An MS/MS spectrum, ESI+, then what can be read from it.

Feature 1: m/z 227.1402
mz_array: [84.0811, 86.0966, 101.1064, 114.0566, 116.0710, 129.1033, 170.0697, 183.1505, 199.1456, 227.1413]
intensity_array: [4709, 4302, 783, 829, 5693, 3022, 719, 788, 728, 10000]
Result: C11H19N2O3+; most likely C11H18N2O3 as [M+H]+. No structure assigned. Likely class: Carboxylic acids and derivatives. Estimated probability 0.97. Observed at 105 s.
Annotated peaks: 227.1413 precursor | 199.1456 C10H19N2O2+ (CO lost) | 183.1505 C10H19N2O+ (CO2 lost) | 170.0697 C7H10N2O3+• | 129.1033 C6H13N2O+ (C5H6O2 lost) | 116.0710 C5H10NO2+ | 86.0966 C5H12N+ | 84.0811 C5H10N+
Chance of each structure for C11H18N2O3 [M+H]+: CCC(C)C1NC(=O)C2CC(O)CN2C1=O 0.05 | cyclo(L-Leu-L-4-Hyp), CC(C)CC1NC(=O)C2CC(O)CN2C1=O 0.05 | CCC(C)C1NC(=O)C2C(O)CCN2C1=O 0.04 | not listed 0.86

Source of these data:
Source given for the study: Homo sapiens
Mass spectrometer: maXis
Preparation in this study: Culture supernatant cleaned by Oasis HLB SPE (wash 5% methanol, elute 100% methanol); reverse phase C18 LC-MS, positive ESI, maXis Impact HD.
Medium: brain heart infusion broth
Method: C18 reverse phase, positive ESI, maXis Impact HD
Strain: Lactobacillus crispatus EX533959VC07
Setting: aerobic
Material: culture supernatant
Extract: SPE, 100% methanol elution
Dataset: HMP cultures full set
Tags: bacteria, cultures, gut
Accession: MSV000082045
